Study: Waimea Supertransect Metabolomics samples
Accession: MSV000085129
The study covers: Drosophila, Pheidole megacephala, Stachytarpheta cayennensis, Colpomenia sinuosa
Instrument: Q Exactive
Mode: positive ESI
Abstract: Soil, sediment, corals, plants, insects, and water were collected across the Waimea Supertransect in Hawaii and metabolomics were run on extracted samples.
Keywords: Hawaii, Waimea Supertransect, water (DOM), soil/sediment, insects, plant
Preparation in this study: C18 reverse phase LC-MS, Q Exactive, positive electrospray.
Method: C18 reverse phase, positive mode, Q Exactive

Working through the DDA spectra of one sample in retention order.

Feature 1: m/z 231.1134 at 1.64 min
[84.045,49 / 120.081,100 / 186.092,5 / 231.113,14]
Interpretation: Composition C13H15N2O2+; not identified further. Estimated probability 0.98.
Annotated peaks: m/z 84.045 C4H6NO+ (loss of C9H9NO); m/z 120.081 C8H10N+ (loss of C5H5NO2); m/z 186.092 C12H12NO+ (loss of CH3NO); m/z 231.113 precursor
Ranked candidates for C13H16N2O3 [M+H-H2O]+: N-(2-hydroxy-2-phenylethyl)-5-oxopyrrolidine-2-carboxamide, O=C1CCC(C(=O)NCC(O)c2ccccc2)N1 (48%); 4-amino-5-(2,3-dihydroindol-1-yl)-5-oxopentanoic acid, NC(CCC(=O)O)C(=O)N1CCc2ccccc21 (10%); not listed (42%)

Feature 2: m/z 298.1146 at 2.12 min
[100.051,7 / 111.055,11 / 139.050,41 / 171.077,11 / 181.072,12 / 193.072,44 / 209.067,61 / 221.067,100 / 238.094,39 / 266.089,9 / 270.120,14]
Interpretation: Composition C11H16N5O5+; not identified further. Estimated probability 1.00.
Annotated peaks: m/z 100.051 C3H6N3O+ (loss of C8H10N2O4); m/z 111.055 C5H7N2O+ (loss of C6H9N3O4); m/z 139.050 C6H7N2O2+ (loss of C5H9N3O3); m/z 171.077 C7H11N2O3+ (loss of C4H5N3O2); m/z 181.072 C7H9N4O2+ (loss of C4H7NO3); m/z 193.072 C8H9N4O2+ (loss of C3H7NO3); m/z 209.067 C8H9N4O3+ (loss of C3H7NO2); m/z 221.067 C9H9N4O3+ (loss of C2H7NO2); m/z 238.094 C9H12N5O3+ (loss of C2H4O2); m/z 266.089 C10H12N5O4+ (loss of CH4O); m/z 270.120 C10H16N5O4+ (loss of CO)

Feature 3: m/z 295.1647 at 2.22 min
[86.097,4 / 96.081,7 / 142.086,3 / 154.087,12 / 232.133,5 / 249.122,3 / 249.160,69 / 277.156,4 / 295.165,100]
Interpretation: Composition C15H23N2O4+; not identified further. Estimated probability 0.98.
Annotated peaks: m/z 86.097 C5H12N+; m/z 96.081 C6H10N+ (loss of C9H13NO4); m/z 142.086 C7H12NO2+ (loss of C8H11NO2); m/z 154.087 C8H12NO2+ (loss of C7H11NO2); m/z 232.133 C14H18NO2+ (loss of CH5NO2); m/z 249.160 C14H21N2O2+ (loss of CH2O2); m/z 277.156 C15H21N2O3+ (loss of H2O); m/z 295.165 precursor
Ranked candidates for C15H22N2O4 [M+H]+: NCCCCC(NC(Cc1ccccc1)C(=O)O)C(=O)O (8%); 2-(6-aminohexanoylamino)-3-(4-hydroxyphenyl)propanoic acid, NCCCCCC(=O)NC(Cc1ccc(O)cc1)C(=O)O (7%); NC(CCCCNC(Cc1ccccc1)C(=O)O)C(=O)O (6%); not listed (79%)

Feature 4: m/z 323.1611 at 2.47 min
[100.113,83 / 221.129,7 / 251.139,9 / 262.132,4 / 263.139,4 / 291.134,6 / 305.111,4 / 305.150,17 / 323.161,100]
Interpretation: Composition C16H23N2O5+; not identified further. Estimated probability 0.96.
Annotated peaks: m/z 100.113 C6H14N+; m/z 221.129 C12H17N2O2+ (loss of C4H6O3); m/z 251.139 C13H19N2O3+ (loss of C3H4O2); m/z 263.139 C14H19N2O3+ (loss of C2H4O2); m/z 291.134 C15H19N2O4+ (loss of CH4O); m/z 305.150 C16H21N2O4+ (loss of H2O); m/z 323.161 precursor

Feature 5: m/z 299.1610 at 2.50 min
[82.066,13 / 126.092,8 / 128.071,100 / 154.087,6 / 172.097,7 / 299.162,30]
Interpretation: Composition C14H23N2O5+; not identified further. Likely class: Carboxylic acids and derivatives. Estimated probability 0.93.
Annotated peaks: m/z 82.066 C5H8N+; m/z 126.092 C7H12NO+ (loss of C7H11NO4); m/z 128.071 C6H10NO2+ (loss of C8H13NO3); m/z 154.087 C8H12NO2+ (loss of C6H11NO3); m/z 172.097 C8H14NO3+ (loss of C6H9NO2); m/z 299.162 precursor

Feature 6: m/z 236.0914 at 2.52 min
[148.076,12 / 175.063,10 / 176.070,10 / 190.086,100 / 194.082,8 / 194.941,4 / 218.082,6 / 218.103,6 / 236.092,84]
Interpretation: Likely formula C12H13NO4 ([M+H]+, ion C12H14NO4+). Estimated probability 0.84.
Annotated peaks: m/z 148.076 C9H10NO+ (loss of C3H4O3); m/z 176.070 C10H10NO2+ (loss of C2H4O2); m/z 190.086 C11H12NO2+ (loss of CH2O2); m/z 194.082 C10H12NO3+ (loss of C2H2O); m/z 218.082 C12H12NO3+ (loss of H2O); m/z 236.092 precursor

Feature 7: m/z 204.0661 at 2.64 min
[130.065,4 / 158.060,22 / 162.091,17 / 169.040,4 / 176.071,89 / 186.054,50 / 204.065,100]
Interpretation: Likely formula C11H9NO3 ([M+H]+, ion C11H10NO3+). Estimated probability 0.91.
Annotated peaks: m/z 130.065 C9H8N+ (loss of C2H2O3); m/z 158.060 C10H8NO+ (loss of CH2O2); m/z 176.071 C10H10NO2+ (loss of CO); m/z 204.065 precursor

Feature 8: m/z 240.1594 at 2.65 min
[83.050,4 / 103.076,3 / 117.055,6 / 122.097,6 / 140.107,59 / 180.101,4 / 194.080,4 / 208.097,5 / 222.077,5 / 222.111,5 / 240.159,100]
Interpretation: Composition C13H22NO3+; not identified further. Likely class: Tropane alkaloids. Estimated probability 1.00.
Annotated peaks: m/z 83.050 C5H7O+ (loss of C8H15NO2); m/z 103.076 C5H11O2+ (loss of C8H11NO); m/z 117.055 C5H9O3+ (loss of C8H13N); m/z 122.097 C8H12N+ (loss of C5H10O3); m/z 140.107 C8H14NO+ (loss of C5H8O2); m/z 180.101 C10H14NO2+ (loss of C3H8O); m/z 240.159 precursor

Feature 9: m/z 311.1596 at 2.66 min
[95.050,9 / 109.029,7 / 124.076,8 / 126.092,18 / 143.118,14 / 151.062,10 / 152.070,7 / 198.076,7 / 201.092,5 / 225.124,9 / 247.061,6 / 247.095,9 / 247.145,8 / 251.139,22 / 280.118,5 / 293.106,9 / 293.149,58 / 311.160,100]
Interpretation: Tentative composition C15H23N2O5+. Another ion of the same compound would help confirm this. Estimated probability 0.89.
Annotated peaks: m/z 95.050 C6H7O+; m/z 109.029 C6H5O2+; m/z 124.076 C7H10NO+ (loss of C8H13NO4); m/z 126.092 C7H12NO+ (loss of C8H11NO4); m/z 143.118 C7H15N2O+ (loss of C8H8O4); m/z 152.070 C8H10NO2+ (loss of C7H13NO3); m/z 198.076 C9H12NO4+ (loss of C6H11NO); m/z 201.092 C13H13O2+ (loss of C2H10N2O3); m/z 225.124 C11H17N2O3+ (loss of C4H6O2); m/z 247.145 C14H19N2O2+ (loss of CH2O2 + H2O); m/z 251.139 C13H19N2O3+ (loss of C2H4O2); m/z 280.118 C14H18NO5+ (loss of CH5N); m/z 293.149 C15H21N2O4+ (loss of H2O); m/z 311.160 precursor

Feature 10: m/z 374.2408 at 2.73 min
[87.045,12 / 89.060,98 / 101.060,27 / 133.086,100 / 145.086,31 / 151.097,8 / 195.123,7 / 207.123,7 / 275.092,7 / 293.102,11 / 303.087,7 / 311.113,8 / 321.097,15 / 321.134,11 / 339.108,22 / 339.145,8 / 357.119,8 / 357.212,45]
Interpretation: Likely formula C15H32O9 ([M+NH4]+, ion C15H36NO9+). Likely class: Glycerolipids. Estimated probability 0.99.
Annotated peaks: m/z 87.045 C4H7O2+; m/z 89.060 C4H9O2+; m/z 101.060 C5H9O2+; m/z 133.086 C6H13O3+; m/z 145.086 C7H13O3+; m/z 151.097 C6H15O4+; m/z 195.123 C8H19O5+ (loss of C7H17NO4); m/z 357.212 C15H33O9+ (loss of NH3)

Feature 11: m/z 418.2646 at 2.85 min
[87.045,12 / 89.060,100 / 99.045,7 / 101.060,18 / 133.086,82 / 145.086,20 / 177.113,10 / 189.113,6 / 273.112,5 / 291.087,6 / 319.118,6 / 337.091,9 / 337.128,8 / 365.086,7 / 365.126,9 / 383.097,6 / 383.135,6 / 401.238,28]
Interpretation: Likely formula C17H36O10 ([M+NH4]+, ion C17H40NO10+). Estimated probability 0.98.
Annotated peaks: m/z 87.045 C4H7O2+; m/z 89.060 C4H9O2+; m/z 99.045 C5H7O2+; m/z 101.060 C5H9O2+; m/z 133.086 C6H13O3+; m/z 145.086 C7H13O3+; m/z 177.113 C8H17O4+; m/z 189.113 C9H17O4+; m/z 401.238 C17H37O10+ (loss of NH3)

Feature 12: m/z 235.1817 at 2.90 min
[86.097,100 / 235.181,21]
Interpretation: Likely formula C14H22N2O ([M+H]+, ion C14H23N2O+). Estimated probability 0.96.
Annotated peaks: m/z 86.097 C5H12N+ (loss of C9H11NO); m/z 235.181 precursor

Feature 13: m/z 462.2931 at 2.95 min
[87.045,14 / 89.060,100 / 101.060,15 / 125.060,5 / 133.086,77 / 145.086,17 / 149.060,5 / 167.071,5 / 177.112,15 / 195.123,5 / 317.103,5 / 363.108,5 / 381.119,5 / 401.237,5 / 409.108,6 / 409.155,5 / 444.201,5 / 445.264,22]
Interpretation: Likely formula C19H40O11 ([M+NH4]+, ion C19H44NO11+). Estimated probability 0.96.
Annotated peaks: m/z 87.045 C4H7O2+; m/z 89.060 C4H9O2+; m/z 101.060 C5H9O2+; m/z 125.060 C7H9O2+; m/z 133.086 C6H13O3+; m/z 145.086 C7H13O3+; m/z 149.060 C9H9O2+; m/z 167.071 C9H11O3+; m/z 177.112 C8H17O4+; m/z 195.123 C8H19O5+; m/z 445.264 C19H41O11+ (loss of NH3)

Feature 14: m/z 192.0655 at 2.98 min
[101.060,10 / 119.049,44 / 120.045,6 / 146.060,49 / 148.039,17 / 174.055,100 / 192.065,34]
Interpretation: Level 3: related to the [M+H]+ ion of a known compound, O=C(O)CCN1Cc2ccccc2C1=O, with -CH2 (-14.0157 Da). Formula C10H9NO3, [M+H]+. The link is tentative.
Annotated peaks: m/z 119.049 C8H7O+ (loss of C2H3NO2); m/z 120.045 C7H6NO+ (loss of C3H4O2); m/z 146.060 C9H8NO+ (loss of CH2O2); m/z 174.055 C10H8NO2+ (loss of H2O); m/z 192.065 precursor

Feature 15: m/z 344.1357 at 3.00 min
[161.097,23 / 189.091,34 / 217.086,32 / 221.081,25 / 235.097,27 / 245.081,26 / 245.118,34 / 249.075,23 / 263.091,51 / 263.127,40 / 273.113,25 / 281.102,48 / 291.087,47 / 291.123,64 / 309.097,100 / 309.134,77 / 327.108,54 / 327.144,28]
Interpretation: Likely formula C15H18O8 ([M+NH4]+, ion C15H22NO8+). Estimated probability 0.94.
Annotated peaks: m/z 161.097 C11H13O+ (loss of C4H9NO7); m/z 189.091 C12H13O2+ (loss of C3H9NO6); m/z 217.086 C13H13O3+ (loss of C2H9NO5); m/z 221.081 C12H13O4+ (loss of C3H9NO4); m/z 235.097 C13H15O4+ (loss of C2H7NO4); m/z 245.081 C14H13O4+ (loss of CH9NO4); m/z 249.075 C13H13O5+ (loss of C2H9NO3); m/z 263.091 C14H15O5+ (loss of CH7NO3); m/z 281.102 C14H17O6+ (loss of CH5NO2); m/z 291.087 C15H15O6+ (loss of 2 H2O + NH3); m/z 309.097 C15H17O7+ (loss of H2O + NH3); m/z 327.108 C15H19O8+ (loss of NH3)

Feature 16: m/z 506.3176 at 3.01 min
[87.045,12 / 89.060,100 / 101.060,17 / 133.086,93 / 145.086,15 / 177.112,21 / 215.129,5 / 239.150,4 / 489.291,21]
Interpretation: Likely formula C21H44O12 ([M+NH4]+, ion C21H48NO12+). Estimated probability 0.99.
Annotated peaks: m/z 87.045 C4H7O2+; m/z 89.060 C4H9O2+; m/z 101.060 C5H9O2+; m/z 133.086 C6H13O3+; m/z 145.086 C7H13O3+; m/z 177.112 C8H17O4+; m/z 215.129 C11H19O4+; m/z 239.150 C10H23O6+; m/z 489.291 C21H45O12+ (loss of NH3)
Ranked candidates for C21H44O12 [M+NH4]+: OCCOCCOCCOCCOCCOCC(O)COCCOCCOCCOCCO (in silico) (6%); OCCOCCOCCOCCOCCOCCOCC(O)COCCOCCOCCO (in silico) (6%); not listed (88%)

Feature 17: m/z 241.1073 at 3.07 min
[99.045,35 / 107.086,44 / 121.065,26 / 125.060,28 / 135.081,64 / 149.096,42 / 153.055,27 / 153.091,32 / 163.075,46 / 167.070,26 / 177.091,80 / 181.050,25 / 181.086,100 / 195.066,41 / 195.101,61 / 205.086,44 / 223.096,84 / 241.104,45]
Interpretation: Likely formula C12H16O5 ([M+H]+, ion C12H17O5+). Estimated probability 0.80.
Annotated peaks: m/z 99.045 C5H7O2+ (loss of C7H10O3); m/z 107.086 C8H11+ (loss of C4H6O5); m/z 121.065 C8H9O+ (loss of C4H8O4); m/z 125.060 C7H9O2+ (loss of C5H8O3); m/z 135.081 C9H11O+ (loss of C3H6O4); m/z 149.096 C10H13O+ (loss of C2H4O4); m/z 153.055 C8H9O3+ (loss of C4H8O2); m/z 153.091 C9H13O2+ (loss of C3H4O3); m/z 163.075 C10H11O2+ (loss of C2H6O3); m/z 167.070 C9H11O3+ (loss of C3H6O2); m/z 177.091 C11H13O2+ (loss of CH2O2 + H2O); m/z 181.050 C9H9O4+ (loss of C3H8O); m/z 181.086 C10H13O3+ (loss of C2H4O2); m/z 195.066 C10H11O4+ (loss of C2H6O); m/z 195.101 C11H15O3+ (loss of CH2O2); m/z 205.086 C12H13O3+ (loss of 2 H2O); m/z 223.096 C12H15O4+ (loss of H2O)

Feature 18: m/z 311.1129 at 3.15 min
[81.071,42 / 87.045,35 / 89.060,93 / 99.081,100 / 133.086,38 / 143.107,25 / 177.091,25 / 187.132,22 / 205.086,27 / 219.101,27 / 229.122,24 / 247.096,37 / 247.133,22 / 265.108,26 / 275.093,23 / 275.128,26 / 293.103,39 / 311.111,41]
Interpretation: Likely formula C15H18O7 ([M+H]+, ion C15H19O7+). Estimated probability 0.92.
Annotated peaks: m/z 81.071 C6H9+; m/z 87.045 C4H7O2+; m/z 89.060 C4H9O2+; m/z 99.081 C6H11O+; m/z 133.086 C6H13O3+ (loss of C9H6O4); m/z 143.107 C8H15O2+ (loss of C7H4O5); m/z 177.091 C11H13O2+ (loss of C4H6O5); m/z 205.086 C12H13O3+ (loss of C3H6O4); m/z 219.101 C13H15O3+ (loss of C2H4O4); m/z 265.108 C14H17O5+ (loss of CH2O2); m/z 275.093 C15H15O5+ (loss of 2 H2O); m/z 293.103 C15H17O6+ (loss of H2O); m/z 311.111 precursor

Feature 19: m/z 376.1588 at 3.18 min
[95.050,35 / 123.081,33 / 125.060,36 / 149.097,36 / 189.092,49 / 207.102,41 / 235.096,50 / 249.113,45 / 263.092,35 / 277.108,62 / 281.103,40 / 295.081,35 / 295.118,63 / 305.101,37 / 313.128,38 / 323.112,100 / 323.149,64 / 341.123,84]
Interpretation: Likely formula C16H22O9 ([M+NH4]+, ion C16H26NO9+). Estimated probability 0.94.
Annotated peaks: m/z 95.050 C6H7O+; m/z 123.081 C8H11O+; m/z 125.060 C7H9O2+; m/z 149.097 C10H13O+; m/z 189.092 C12H13O2+ (loss of C4H13NO7); m/z 207.102 C12H15O3+ (loss of C4H11NO6); m/z 249.113 C14H17O4+ (loss of C2H9NO5); m/z 263.092 C14H15O5+ (loss of C2H11NO4); m/z 277.108 C15H17O5+ (loss of CH9NO4); m/z 281.103 C14H17O6+ (loss of C2H9NO3); m/z 295.081 C14H15O7+ (loss of C2H11NO2); m/z 295.118 C15H19O6+ (loss of CH7NO3); m/z 305.101 C16H17O6+ (loss of H9NO3); m/z 313.128 C15H21O7+ (loss of CH5NO2); m/z 323.112 C16H19O7+ (loss of 2 H2O + NH3); m/z 341.123 C16H21O8+ (loss of H2O + NH3)

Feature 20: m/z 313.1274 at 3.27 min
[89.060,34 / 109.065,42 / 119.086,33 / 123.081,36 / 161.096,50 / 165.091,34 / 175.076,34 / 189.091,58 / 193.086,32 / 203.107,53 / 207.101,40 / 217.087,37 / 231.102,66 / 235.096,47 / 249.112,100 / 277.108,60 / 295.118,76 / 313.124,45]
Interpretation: Composition C15H21O7+; not identified further. Estimated probability 0.98.
Annotated peaks: m/z 89.060 C4H9O2+; m/z 109.065 C7H9O+; m/z 119.086 C9H11+ (loss of C6H10O7); m/z 123.081 C8H11O+ (loss of C7H10O6); m/z 161.096 C11H13O+ (loss of C4H8O6); m/z 165.091 C10H13O2+ (loss of C5H8O5); m/z 175.076 C11H11O2+ (loss of C4H10O5); m/z 189.091 C12H13O2+ (loss of C3H8O5); m/z 193.086 C11H13O3+ (loss of C4H8O4); m/z 203.107 C13H15O2+ (loss of C2H6O5); m/z 207.101 C12H15O3+ (loss of C3H6O4); m/z 217.087 C13H13O3+ (loss of C2H8O4); m/z 231.102 C14H15O3+ (loss of CH6O4); m/z 249.112 C14H17O4+ (loss of CH2O2 + H2O); m/z 277.108 C15H17O5+ (loss of 2 H2O); m/z 295.118 C15H19O6+ (loss of H2O)
